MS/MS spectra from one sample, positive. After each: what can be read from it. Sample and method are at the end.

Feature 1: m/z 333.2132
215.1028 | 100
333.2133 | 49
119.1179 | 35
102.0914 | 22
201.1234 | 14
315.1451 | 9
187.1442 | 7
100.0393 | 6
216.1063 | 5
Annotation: C14H29N4O5+; most likely C14H28N4O5 as [M+H]+. No structure assigned. Estimated probability 0.96. tR 101 s.
Possible structures for C14H28N4O5 [M+H]+ (probability): NCCCCCN(O)C(=O)CCC(=O)NCCCCC[N+](=O)[O-] (in silico), p=18%; other, p=82%
Fragment ions: 333.2133: C14H29N4O5+ precursor; 215.1028: C9H15N2O4+; 201.1234: C9H17N2O3+; 187.1442: C9H19N2O2+; 119.1179: C5H15N2O+; 102.0914: C5H12NO+; 100.0393: C4H6NO2+

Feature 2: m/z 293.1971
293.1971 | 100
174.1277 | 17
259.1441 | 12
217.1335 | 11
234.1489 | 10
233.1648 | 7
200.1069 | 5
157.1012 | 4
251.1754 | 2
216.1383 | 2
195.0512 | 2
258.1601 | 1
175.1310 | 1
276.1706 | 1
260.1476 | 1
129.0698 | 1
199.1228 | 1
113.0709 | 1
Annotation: Ion formula probably C15H25N4O2+. Estimated probability 0.70. tR 114 s.
Fragment ions: 293.1971: C15H25N4O2+ precursor; 276.1706: C15H22N3O2+ loss of NH3; 258.1601: C15H20N3O+ loss of H2O + NH3; 251.1754: C14H23N2O2+ loss of CH2N2; 234.1489: C14H20NO2+ loss of CH5N3; 233.1648: C14H21N2O+ loss of CH4N2O; 217.1335: C13H17N2O+ loss of C2H8N2O; 216.1383: C14H18NO+ loss of CH7N3O; 200.1069: C13H14NO+ loss of C2H11N3O; 199.1228: C13H15N2+ loss of C2H10N2O2; 174.1277: C12H16N+; 157.1012: C12H13+; 129.0698: C10H9+; 113.0709: C5H9N2O+

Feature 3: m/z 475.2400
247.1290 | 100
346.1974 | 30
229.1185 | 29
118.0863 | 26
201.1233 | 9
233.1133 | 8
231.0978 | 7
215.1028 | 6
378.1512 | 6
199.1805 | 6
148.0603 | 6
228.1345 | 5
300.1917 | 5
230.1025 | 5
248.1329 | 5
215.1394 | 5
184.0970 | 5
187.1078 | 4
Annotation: C20H35N4O9+; most likely C20H34N4O9 as [M+H]+. No structure assigned. Estimated probability 0.96. tR 108 s.
Fragment ions: 378.1512: C14H24N3O9+ loss of C6H11N; 346.1974: C15H28N3O6+; 300.1917: C14H26N3O4+; 247.1290: C10H19N2O5+; 233.1133: C9H17N2O5+; 231.0978: C9H15N2O5+; 230.1025: C10H16NO5+; 229.1185: C10H17N2O4+; 228.1345: C10H18N3O3+; 215.1394: C10H19N2O3+; 215.1028: C9H15N2O4+; 201.1233: C9H17N2O3+; 199.1805: C11H23N2O+; 187.1078: C8H15N2O3+; 184.0970: C9H14NO3+; 148.0603: C5H10NO4+; 118.0863: C5H12NO2+

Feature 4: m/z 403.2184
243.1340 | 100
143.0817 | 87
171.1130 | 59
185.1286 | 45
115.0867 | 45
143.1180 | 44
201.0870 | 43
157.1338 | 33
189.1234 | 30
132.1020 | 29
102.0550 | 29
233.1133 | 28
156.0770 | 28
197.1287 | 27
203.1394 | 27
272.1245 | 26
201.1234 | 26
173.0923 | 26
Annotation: C17H31N4O7+; most likely C17H30N4O7 as [M+H]+. No structure assigned. Likely class: Polypeptides. Estimated probability 0.96. tR 88 s.
Fragment ions: 272.1245: C11H18N3O5+; 243.1340: C11H19N2O4+; 233.1133: C9H17N2O5+; 203.1394: C9H19N2O3+; 201.1234: C9H17N2O3+; 201.0870: C8H13N2O4+; 197.1287: C10H17N2O2+; 189.1234: C8H17N2O3+; 185.1286: C9H17N2O2+; 173.0923: C7H13N2O3+; 171.1130: C8H15N2O2+; 157.1338: C8H17N2O+; 156.0770: C6H10N3O2+; 143.1180: C7H15N2O+; 143.0817: C6H11N2O2+; 132.1020: C6H14NO2+; 115.0867: C5H11N2O+; 102.0550: C4H8NO2+

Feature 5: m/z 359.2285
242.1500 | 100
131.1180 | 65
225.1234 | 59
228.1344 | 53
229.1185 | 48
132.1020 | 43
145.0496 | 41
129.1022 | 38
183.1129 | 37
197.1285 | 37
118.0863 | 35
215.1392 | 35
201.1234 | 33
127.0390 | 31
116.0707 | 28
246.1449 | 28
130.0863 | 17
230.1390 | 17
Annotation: C16H31N4O5+; most likely C16H30N4O5 as [M+H]+. No structure assigned. Estimated probability 0.99. tR 117 s.
Fragment ions: 246.1449: C10H20N3O4+; 242.1500: C11H20N3O3+; 229.1185: C10H17N2O4+; 228.1344: C10H18N3O3+; 225.1234: C11H17N2O3+; 215.1392: C10H19N2O3+; 201.1234: C9H17N2O3+; 197.1285: C10H17N2O2+; 183.1129: C9H15N2O2+; 145.0496: C6H9O4+; 132.1020: C6H14NO2+; 131.1180: C6H15N2O+; 130.0863: C6H12NO2+; 129.1022: C6H13N2O+; 127.0390: C6H7O3+; 118.0863: C5H12NO2+; 116.0707: C5H10NO2+

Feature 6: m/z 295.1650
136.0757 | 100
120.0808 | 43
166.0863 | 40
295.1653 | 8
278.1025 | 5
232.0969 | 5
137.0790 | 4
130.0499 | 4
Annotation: Level 3: C15H22N2O4 | [M+H]+ | H-Tyr-Leu-OH or isomer | C(C)(C)CC(NC(=O)C(N)Cc1ccc(O)cc1)C(=O)O. Belongs to Organic acids and derivatives > Carboxylic acids and derivatives. tR 106 s.
Fragment ions: 295.1653: C15H23N2O4+ precursor; 166.0863: C9H12NO2+; 136.0757: C8H10NO+; 120.0808: C8H10N+

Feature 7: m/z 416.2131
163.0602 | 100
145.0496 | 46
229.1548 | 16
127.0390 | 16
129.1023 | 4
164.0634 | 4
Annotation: C16H34NO11+; most likely C16H30O11 as [M+NH4]+. No structure assigned. Estimated probability 0.97. tR 99 s.
Possible structures for C16H30O11 [M+NH4]+ (probability): CCCCOC1OC(CO)C(OC2OC(CO)C(O)C(O)C2O)C(O)C1O, p=9%; CC(C)(C)OC1OC(COC2OC(CO)C(O)C(O)C2O)C(O)C(O)C1O, p=4%; other, p=87%
Fragment ions: 163.0602: C6H11O5+; 145.0496: C6H9O4+; 127.0390: C6H7O3+

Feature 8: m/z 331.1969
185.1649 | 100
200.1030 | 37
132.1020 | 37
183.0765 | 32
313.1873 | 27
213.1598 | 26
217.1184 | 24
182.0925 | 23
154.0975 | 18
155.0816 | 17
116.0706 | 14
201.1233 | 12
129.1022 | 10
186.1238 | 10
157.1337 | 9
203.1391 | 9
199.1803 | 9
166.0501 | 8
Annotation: C14H27N4O5+; most likely C14H26N4O5 as [M+H]+. No structure assigned. Estimated probability 0.95. tR 53 s.
Fragment ions: 313.1873: C14H25N4O4+ loss of H2O; 217.1184: C9H17N2O4+; 213.1598: C11H21N2O2+; 203.1391: C9H19N2O3+; 201.1233: C9H17N2O3+; 200.1030: C8H14N3O3+; 199.1803: C11H23N2O+; 186.1238: C8H16N3O2+; 185.1649: C10H21N2O+; 183.0765: C8H11N2O3+; 182.0925: C8H12N3O2+; 166.0501: C8H8NO3+; 157.1337: C8H17N2O+; 155.0816: C7H11N2O2+; 154.0975: C7H12N3O+; 132.1020: C6H14NO2+; 129.1022: C6H13N2O+; 116.0706: C5H10NO2+

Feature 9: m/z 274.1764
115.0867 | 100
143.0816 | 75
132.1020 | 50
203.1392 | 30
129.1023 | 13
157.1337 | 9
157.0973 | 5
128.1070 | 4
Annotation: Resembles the [M+H]+ spectrum of Ala-Ala-Ala (CC(N)C(=O)NC(C)C(=O)NC(C)C(=O)O, m/z 232.1292); the precursor differs by +C3H6. So [M+H]+ of C12H23N3O4. The link is tentative. tR 58 s.
Fragment ions: 203.1392: C9H19N2O3+ loss of C3H5NO; 157.1337: C8H17N2O+; 143.0816: C6H11N2O2+; 132.1020: C6H14NO2+; 115.0867: C5H11N2O+

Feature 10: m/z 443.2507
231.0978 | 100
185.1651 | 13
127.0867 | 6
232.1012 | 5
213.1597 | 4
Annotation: C20H35N4O7+; most likely C20H34N4O7 as [M+H]+. No structure assigned. Estimated probability 0.98. tR 90 s.
Fragment ions: 231.0978: C9H15N2O5+; 213.1597: C11H21N2O2+; 185.1651: C10H21N2O+; 127.0867: C6H11N2O+

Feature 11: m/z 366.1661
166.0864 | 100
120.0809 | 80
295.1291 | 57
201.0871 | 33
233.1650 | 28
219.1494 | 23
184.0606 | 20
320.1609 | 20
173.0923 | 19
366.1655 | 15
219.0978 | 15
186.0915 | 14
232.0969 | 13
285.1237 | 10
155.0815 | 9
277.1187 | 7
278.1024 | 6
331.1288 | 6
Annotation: C17H24N3O6+; most likely C17H23N3O6 as [M+H]+. No structure assigned. Likely class: Carboxylic acids and derivatives. Estimated probability 1.00. tR 105 s.
Possible structures for C17H23N3O6 [M+H]+ (probability): CC(N)C(=O)NC(CCC(=O)NC(Cc1ccccc1)C(=O)O)C(=O)O (in silico), p=10%; Ala-Glu-Phe, CC(N)C(=O)NC(CCC(=O)O)C(=O)NC(Cc1ccccc1)C(=O)O, p=5%; other, p=85%
Fragment ions: 366.1655: C17H24N3O6+ precursor; 331.1288: C17H19N2O5+ loss of H2O + NH3; 320.1609: C16H22N3O4+ loss of CH2O2; 295.1291: C14H19N2O5+ loss of C3H5NO; 285.1237: C16H17N2O3+ loss of CH7NO3; 278.1024: C14H16NO5+ loss of C3H8N2O; 277.1187: C14H17N2O4+ loss of C3H7NO2; 233.1650: C14H21N2O+; 232.0969: C13H14NO3+; 219.1494: C13H19N2O+; 219.0978: C8H15N2O5+; 201.0871: C8H13N2O4+; 186.0915: C12H12NO+; 184.0606: C8H10NO4+; 173.0923: C7H13N2O3+; 166.0864: C9H12NO2+; 155.0815: C7H11N2O2+; 120.0809: C8H10N+

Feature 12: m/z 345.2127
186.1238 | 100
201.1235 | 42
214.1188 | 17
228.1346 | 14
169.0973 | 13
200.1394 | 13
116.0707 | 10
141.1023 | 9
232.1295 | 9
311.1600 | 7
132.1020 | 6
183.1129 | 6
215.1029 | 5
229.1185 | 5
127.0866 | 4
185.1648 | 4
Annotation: C15H29N4O5+; most likely C15H28N4O5 as [M+H]+. No structure assigned. Estimated probability 0.97. tR 111 s.
Fragment ions: 232.1295: C9H18N3O4+; 229.1185: C10H17N2O4+; 228.1346: C10H18N3O3+; 215.1029: C9H15N2O4+; 214.1188: C9H16N3O3+; 201.1235: C9H17N2O3+; 200.1394: C9H18N3O2+; 186.1238: C8H16N3O2+; 185.1648: C10H21N2O+; 183.1129: C9H15N2O2+; 169.0973: C8H13N2O2+; 141.1023: C7H13N2O+; 132.1020: C6H14NO2+; 127.0866: C6H11N2O+; 116.0707: C5H10NO2+

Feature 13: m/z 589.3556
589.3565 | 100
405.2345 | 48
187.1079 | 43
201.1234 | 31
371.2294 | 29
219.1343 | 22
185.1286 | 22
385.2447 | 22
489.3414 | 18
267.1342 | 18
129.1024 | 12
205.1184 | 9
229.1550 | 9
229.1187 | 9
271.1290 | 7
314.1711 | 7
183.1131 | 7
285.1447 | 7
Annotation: C26H49N6O9+; most likely C26H48N6O9 as [M+H]+. No structure assigned. Likely class: Fatty Acyls. Estimated probability 0.92. tR 121 s.
Fragment ions: 589.3565: C26H49N6O9+ precursor; 405.2345: C17H33N4O7+; 371.2294: C17H31N4O5+; 314.1711: C14H24N3O5+; 285.1447: C13H21N2O5+; 271.1290: C12H19N2O5+; 267.1342: C13H19N2O4+; 229.1550: C11H21N2O3+; 229.1187: C10H17N2O4+; 219.1343: C9H19N2O4+; 205.1184: C8H17N2O4+; 201.1234: C9H17N2O3+; 187.1079: C8H15N2O3+; 185.1286: C9H17N2O2+; 183.1131: C9H15N2O2+; 129.1024: C6H13N2O+

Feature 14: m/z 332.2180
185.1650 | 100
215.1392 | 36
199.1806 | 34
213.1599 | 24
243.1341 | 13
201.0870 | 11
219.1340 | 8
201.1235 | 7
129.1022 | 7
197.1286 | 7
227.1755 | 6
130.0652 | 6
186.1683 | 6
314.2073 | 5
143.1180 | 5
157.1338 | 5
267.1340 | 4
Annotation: C15H30N3O5+; most likely C15H29N3O5 as [M+H]+. No structure assigned. Estimated probability 0.96. tR 43 s.
Fragment ions: 314.2073: C15H28N3O4+ loss of H2O; 243.1341: C11H19N2O4+ loss of C4H11NO; 227.1755: C12H23N2O2+; 219.1340: C9H19N2O4+; 215.1392: C10H19N2O3+; 213.1599: C11H21N2O2+; 201.1235: C9H17N2O3+; 201.0870: C8H13N2O4+; 199.1806: C11H23N2O+; 197.1286: C10H17N2O2+; 185.1650: C10H21N2O+; 157.1338: C8H17N2O+; 143.1180: C7H15N2O+; 130.0652: C9H8N+; 129.1022: C6H13N2O+

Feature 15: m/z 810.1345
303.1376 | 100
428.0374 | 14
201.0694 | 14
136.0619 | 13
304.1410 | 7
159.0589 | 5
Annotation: Neutral formula C23H38N7O17P3S ([M+H]+); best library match Acetyl-CoA, SMILES CC(=O)SCCNC(=O)CCNC(=O)C(O)C(C)(C)COP(=O)(O)OP(=O)(O)OCC1OC(n2cnc3c(N)ncnc32)C(O)C1OP(=O)(O)O. Compound class: Lipids and lipid-like molecules / Fatty Acyls. tR 66 s.
Fragment ions: 159.0589: C6H11N2OS+; 136.0619: C5H6N5+ protonated adenine

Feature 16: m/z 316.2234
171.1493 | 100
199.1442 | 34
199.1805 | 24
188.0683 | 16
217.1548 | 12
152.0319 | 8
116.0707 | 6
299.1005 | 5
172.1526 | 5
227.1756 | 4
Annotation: C15H30N3O4+; most likely C15H29N3O4 as [M+H]+. No structure assigned. Estimated probability 0.96. tR 98 s.
Possible structures for C15H29N3O4 [M+H]+ (probability): CC(C)C(N)C(=O)NC(C(=O)NC(C(=O)O)C(C)C)C(C)C, p=46%; other, p=54%
Fragment ions: 227.1756: C12H23N2O2+ loss of C3H7NO2; 217.1548: C10H21N2O3+ loss of C5H9NO; 199.1805: C11H23N2O+; 199.1442: C10H19N2O2+; 171.1493: C9H19N2O+; 116.0707: C5H10NO2+

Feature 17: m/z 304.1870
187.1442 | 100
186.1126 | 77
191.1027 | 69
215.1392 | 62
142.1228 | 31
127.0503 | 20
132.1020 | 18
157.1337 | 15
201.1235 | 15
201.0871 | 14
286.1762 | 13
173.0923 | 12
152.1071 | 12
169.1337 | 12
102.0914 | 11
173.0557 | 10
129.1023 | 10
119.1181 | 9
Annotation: C13H26N3O5+; most likely C13H25N3O5 as [M+H]+. No structure assigned. Likely class: Polypeptides. Estimated probability 1.00. tR 38 s.
Fragment ions: 286.1762: C13H24N3O4+ loss of H2O; 215.1392: C10H19N2O3+ loss of C3H7NO2; 201.1235: C9H17N2O3+; 201.0871: C8H13N2O4+; 191.1027: C7H15N2O4+; 187.1442: C9H19N2O2+; 186.1126: C9H16NO3+; 173.0923: C7H13N2O3+; 173.0557: C6H9N2O4+; 169.1337: C9H17N2O+; 157.1337: C8H17N2O+; 152.1071: C9H14NO+; 142.1228: C8H16NO+; 132.1020: C6H14NO2+; 129.1023: C6H13N2O+; 127.0503: C5H7N2O2+; 119.1181: C5H15N2O+; 102.0914: C5H12NO+

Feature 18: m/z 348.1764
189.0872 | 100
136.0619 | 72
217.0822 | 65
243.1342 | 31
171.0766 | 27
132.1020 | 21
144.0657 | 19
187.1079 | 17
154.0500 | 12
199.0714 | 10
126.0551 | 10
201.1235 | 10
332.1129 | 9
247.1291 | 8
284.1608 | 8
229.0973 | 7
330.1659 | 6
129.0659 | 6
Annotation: C14H26N3O7+; most likely C14H25N3O7 as [M+H]+. No structure assigned. Estimated probability 0.99. tR 58 s.
Fragment ions: 330.1659: C14H24N3O6+ loss of H2O; 284.1608: C13H22N3O4+ loss of CH2O2 + H2O; 247.1291: C10H19N2O5+; 243.1342: C11H19N2O4+; 229.0973: C13H13N2O2+; 217.0822: C8H13N2O5+; 201.1235: C9H17N2O3+; 199.0714: C8H11N2O4+; 189.0872: C7H13N2O4+; 187.1079: C8H15N2O3+; 171.0766: C7H11N2O3+; 154.0500: C7H8NO3+; 144.0657: C6H10NO3+; 132.1020: C6H14NO2+; 129.0659: C5H9N2O2+; 126.0551: C6H8NO2+

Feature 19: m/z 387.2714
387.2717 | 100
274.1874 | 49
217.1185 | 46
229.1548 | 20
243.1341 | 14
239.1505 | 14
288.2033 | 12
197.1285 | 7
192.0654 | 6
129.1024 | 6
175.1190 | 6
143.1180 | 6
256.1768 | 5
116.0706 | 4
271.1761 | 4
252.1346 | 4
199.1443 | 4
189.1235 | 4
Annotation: Formula only (level 4): C17H34N6O4, [M+H]+. tR 93 s.
Fragment ions: 387.2717: C17H35N6O4+ precursor; 288.2033: C12H26N5O3+ loss of C5H9NO; 274.1874: C11H24N5O3+; 271.1761: C12H23N4O3+; 256.1768: C11H22N5O2+; 243.1341: C11H19N2O4+; 239.1505: C11H19N4O2+; 229.1548: C11H21N2O3+; 217.1185: C9H17N2O4+; 199.1443: C10H19N2O2+; 197.1285: C10H17N2O2+; 192.0654: C10H10NO3+; 189.1235: C8H17N2O3+; 175.1190: C6H15N4O2+; 143.1180: C7H15N2O+; 129.1024: C6H13N2O+; 116.0706: C5H10NO2+

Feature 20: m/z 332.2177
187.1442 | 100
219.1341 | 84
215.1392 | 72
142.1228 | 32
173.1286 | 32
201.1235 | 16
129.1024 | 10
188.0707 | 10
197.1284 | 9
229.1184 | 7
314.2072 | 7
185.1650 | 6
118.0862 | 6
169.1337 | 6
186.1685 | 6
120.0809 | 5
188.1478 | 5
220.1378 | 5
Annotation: C15H30N3O5+; most likely C15H29N3O5 as [M+H]+. No structure assigned. Likely class: Polypeptides. Estimated probability 0.99. tR 120 s.
Possible structures for C15H29N3O5 [M+H]+ (probability): Leu-Thr-Val, CC(C)CC(N)C(=O)NC(C(=O)NC(C(=O)O)C(C)C)C(C)O, p=18%; Ile-Thr-Val, CCC(C)C(N)C(=O)NC(C(=O)NC(C(=O)O)C(C)C)C(C)O, p=9%; other, p=73%
Fragment ions: 314.2072: C15H28N3O4+ loss of H2O; 229.1184: C10H17N2O4+; 219.1341: C9H19N2O4+; 215.1392: C10H19N2O3+; 201.1235: C9H17N2O3+; 197.1284: C10H17N2O2+; 187.1442: C9H19N2O2+; 185.1650: C10H21N2O+; 173.1286: C8H17N2O2+; 169.1337: C9H17N2O+; 142.1228: C8H16NO+; 129.1024: C6H13N2O+; 120.0809: C8H10N+; 118.0862: C5H12NO2+

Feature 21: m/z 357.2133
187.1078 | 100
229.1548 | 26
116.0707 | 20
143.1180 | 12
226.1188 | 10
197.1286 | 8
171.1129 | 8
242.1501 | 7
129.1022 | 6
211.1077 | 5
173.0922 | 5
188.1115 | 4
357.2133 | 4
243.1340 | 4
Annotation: C16H29N4O5+; most likely C16H28N4O5 as [M+H]+. No structure assigned. Estimated probability 1.00. tR 92 s.
Fragment ions: 357.2133: C16H29N4O5+ precursor; 243.1340: C11H19N2O4+; 242.1501: C11H20N3O3+; 229.1548: C11H21N2O3+; 226.1188: C10H16N3O3+; 211.1077: C10H15N2O3+; 197.1286: C10H17N2O2+; 187.1078: C8H15N2O3+; 173.0922: C7H13N2O3+; 171.1129: C8H15N2O2+; 143.1180: C7H15N2O+; 129.1022: C6H13N2O+; 116.0707: C5H10NO2+

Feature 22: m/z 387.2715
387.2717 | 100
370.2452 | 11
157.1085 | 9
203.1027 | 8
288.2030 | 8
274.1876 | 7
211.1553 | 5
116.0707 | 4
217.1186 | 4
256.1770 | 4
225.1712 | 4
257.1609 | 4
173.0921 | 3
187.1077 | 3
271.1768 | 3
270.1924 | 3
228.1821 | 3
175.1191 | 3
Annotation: C17H35N6O4+; most likely C17H34N6O4 as [M+H]+. No structure assigned. Likely class: Polypeptides. Estimated probability 0.98. tR 60 s.
Possible structures for C17H34N6O4 [M+H]+ (probability): Arg-Val-Ile, CCC(C)C(NC(=O)C(NC(=O)C(N)CCCN=C(N)N)C(C)C)C(=O)O, p=13%; other, p=87%
Fragment ions: 387.2717: C17H35N6O4+ precursor; 370.2452: C17H32N5O4+ loss of NH3; 288.2030: C12H26N5O3+ loss of C5H9NO; 274.1876: C11H24N5O3+; 271.1768: C12H23N4O3+; 270.1924: C12H24N5O2+; 257.1609: C11H21N4O3+; 256.1770: C11H22N5O2+; 228.1821: C10H22N5O+; 225.1712: C11H21N4O+; 217.1186: C9H17N2O4+; 211.1553: C10H19N4O+; 203.1027: C8H15N2O4+; 187.1077: C8H15N2O3+; 175.1191: C6H15N4O2+; 173.0921: C7H13N2O3+; 157.1085: C6H13N4O+; 116.0707: C5H10NO2+

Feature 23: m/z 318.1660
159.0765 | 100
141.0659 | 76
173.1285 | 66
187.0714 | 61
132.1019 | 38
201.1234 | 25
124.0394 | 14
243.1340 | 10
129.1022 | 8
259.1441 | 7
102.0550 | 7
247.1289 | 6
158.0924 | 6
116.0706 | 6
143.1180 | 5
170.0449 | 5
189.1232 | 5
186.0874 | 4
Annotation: C13H24N3O6+; most likely C13H23N3O6 as [M+H]+. No structure assigned. Estimated probability 0.98. tR 52 s.
Fragment ions: 247.1289: C10H19N2O5+ loss of C3H5NO; 243.1340: C11H19N2O4+ loss of C2H5NO2; 201.1234: C9H17N2O3+; 189.1232: C8H17N2O3+; 187.0714: C7H11N2O4+; 186.0874: C7H12N3O3+; 173.1285: C8H17N2O2+; 170.0449: C7H8NO4+; 159.0765: C6H11N2O3+; 158.0924: C6H12N3O2+; 143.1180: C7H15N2O+; 141.0659: C6H9N2O2+; 132.1019: C6H14NO2+; 129.1022: C6H13N2O+; 124.0394: C6H6NO2+; 116.0706: C5H10NO2+; 102.0550: C4H8NO2+

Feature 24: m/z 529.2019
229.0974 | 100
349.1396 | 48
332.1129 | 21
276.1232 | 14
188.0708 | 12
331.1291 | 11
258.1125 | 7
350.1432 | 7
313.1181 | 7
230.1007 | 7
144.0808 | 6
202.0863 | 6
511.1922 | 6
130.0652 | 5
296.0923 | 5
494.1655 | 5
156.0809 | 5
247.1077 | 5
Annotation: C23H33N2O12+; most likely C23H32N2O12 as [M+H]+. No structure assigned. Estimated probability 0.98. tR 57 s.
Fragment ions: 511.1922: C23H31N2O11+ loss of H2O; 494.1655: C23H28NO11+ loss of H2O + NH3; 349.1396: C17H21N2O6+; 332.1129: C17H18NO6+; 331.1291: C17H19N2O5+; 276.1232: C15H18NO4+; 258.1125: C15H16NO3+; 247.1077: C13H15N2O3+; 229.0974: C13H13N2O2+; 202.0863: C12H12NO2+; 188.0708: C11H10NO2+; 156.0809: C11H10N+; 144.0808: C10H10N+; 130.0652: C9H8N+

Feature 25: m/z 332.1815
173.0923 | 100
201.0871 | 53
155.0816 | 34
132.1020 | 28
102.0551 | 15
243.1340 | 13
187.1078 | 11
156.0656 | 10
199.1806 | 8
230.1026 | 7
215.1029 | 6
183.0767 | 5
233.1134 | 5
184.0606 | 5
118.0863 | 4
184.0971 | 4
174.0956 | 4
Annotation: C14H26N3O6+; most likely C14H25N3O6 as [M+H]+. No structure assigned. Estimated probability 1.00. tR 69 s.
Fragment ions: 243.1340: C11H19N2O4+ loss of C3H7NO2; 233.1134: C9H17N2O5+ loss of C5H9NO; 230.1026: C10H16NO5+; 215.1029: C9H15N2O4+; 201.0871: C8H13N2O4+; 199.1806: C11H23N2O+; 187.1078: C8H15N2O3+; 184.0971: C9H14NO3+; 184.0606: C8H10NO4+; 183.0767: C8H11N2O3+; 173.0923: C7H13N2O3+; 156.0656: C7H10NO3+; 155.0816: C7H11N2O2+; 132.1020: C6H14NO2+; 118.0863: C5H12NO2+; 102.0551: C4H8NO2+

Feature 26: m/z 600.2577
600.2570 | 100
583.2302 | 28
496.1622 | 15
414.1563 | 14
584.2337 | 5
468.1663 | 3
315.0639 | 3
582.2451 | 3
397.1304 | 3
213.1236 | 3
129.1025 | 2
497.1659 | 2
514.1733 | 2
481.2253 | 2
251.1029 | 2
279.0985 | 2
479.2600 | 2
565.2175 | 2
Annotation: Level 4: C28H34FN7O7 | [M+H]+. tR 88 s.
Fragment ions: 600.2570: C28H35FN7O7+ precursor; 583.2302: C28H32FN6O7+ loss of NH3; 582.2451: C28H33FN7O6+ loss of H2O; 514.1733: C24H25FN5O7+ loss of C4H10N2; 496.1622: C24H23FN5O6+; 481.2253: C26H30FN4O4+; 397.1304: C20H18FN4O4+; 129.1025: C6H13N2O+

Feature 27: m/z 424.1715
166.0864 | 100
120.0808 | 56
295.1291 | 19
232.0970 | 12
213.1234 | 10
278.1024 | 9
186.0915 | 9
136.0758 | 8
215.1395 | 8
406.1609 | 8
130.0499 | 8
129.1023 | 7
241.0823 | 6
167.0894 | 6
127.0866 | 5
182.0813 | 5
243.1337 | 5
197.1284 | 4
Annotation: C19H26N3O8+; most likely C19H25N3O8 as [M+H]+. No structure assigned. Likely class: Carboxylic acids and derivatives. Estimated probability 0.98. tR 118 s.
Possible structures for C19H25N3O8 [M+H]+ (probability): NC(CCC(=O)NC(CCC(=O)NC(Cc1ccccc1)C(=O)O)C(=O)O)C(=O)O (in silico), p=16%; NC(CCC(=O)NC(CCC(=O)O)C(=O)NC(Cc1ccccc1)C(=O)O)C(=O)O (in silico), p=3%; other, p=81%
Fragment ions: 406.1609: C19H24N3O7+ loss of H2O; 295.1291: C14H19N2O5+; 278.1024: C14H16NO5+; 243.1337: C11H19N2O4+; 241.0823: C10H13N2O5+; 232.0970: C13H14NO3+; 215.1395: C10H19N2O3+; 213.1234: C10H17N2O3+; 197.1284: C10H17N2O2+; 186.0915: C12H12NO+; 182.0813: C9H12NO3+; 166.0864: C9H12NO2+; 136.0758: C8H10NO+; 130.0499: C5H8NO3+; 129.1023: C6H13N2O+; 127.0866: C6H11N2O+; 120.0808: C8H10N+

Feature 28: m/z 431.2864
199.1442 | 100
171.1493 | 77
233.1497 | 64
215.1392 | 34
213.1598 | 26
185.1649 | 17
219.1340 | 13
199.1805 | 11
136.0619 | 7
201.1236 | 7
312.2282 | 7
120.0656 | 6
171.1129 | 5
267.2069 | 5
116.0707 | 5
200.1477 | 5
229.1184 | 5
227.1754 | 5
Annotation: C20H39N4O6+; most likely C20H38N4O6 as [M+H]+. No structure assigned. Estimated probability 0.99. tR 116 s.
Fragment ions: 312.2282: C16H30N3O3+; 267.2069: C15H27N2O2+; 233.1497: C10H21N2O4+; 229.1184: C10H17N2O4+; 227.1754: C12H23N2O2+; 219.1340: C9H19N2O4+; 215.1392: C10H19N2O3+; 213.1598: C11H21N2O2+; 201.1236: C9H17N2O3+; 199.1805: C11H23N2O+; 199.1442: C10H19N2O2+; 185.1649: C10H21N2O+; 171.1493: C9H19N2O+; 171.1129: C8H15N2O2+; 120.0656: C4H10NO3+; 116.0707: C5H10NO2+

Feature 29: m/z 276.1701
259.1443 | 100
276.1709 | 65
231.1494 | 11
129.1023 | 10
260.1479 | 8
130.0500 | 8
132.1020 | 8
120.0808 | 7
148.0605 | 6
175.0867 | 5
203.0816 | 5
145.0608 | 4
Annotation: Composition C15H22N3O2+; not identified further. Likely class: Carboxylic acids and derivatives. Estimated probability 0.99. tR 39 s.
Possible structures for C15H21N3O2 [M+H]+ (probability): 3-(4-aminobutyl)-6-benzylpiperazine-2,5-dione, NCCCCC1NC(=O)C(Cc2ccccc2)NC1=O, p=39%; other, p=61%
Fragment ions: 276.1709: C15H22N3O2+ precursor; 259.1443: C15H19N2O2+ loss of NH3; 231.1494: C14H19N2O+ loss of CH3NO; 203.0816: C11H11N2O2+ loss of C4H11N; 175.0867: C10H11N2O+; 132.1020: C6H14NO2+; 129.1023: C6H13N2O+; 120.0808: C8H10N+

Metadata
Acquired on: Q Exactive
Study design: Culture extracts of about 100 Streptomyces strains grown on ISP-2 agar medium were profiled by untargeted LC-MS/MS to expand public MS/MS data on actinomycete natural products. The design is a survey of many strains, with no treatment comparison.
Run details: run type: pooled QC; method: C18 reversed phase, positive mode DDA, Q Exactive
Title: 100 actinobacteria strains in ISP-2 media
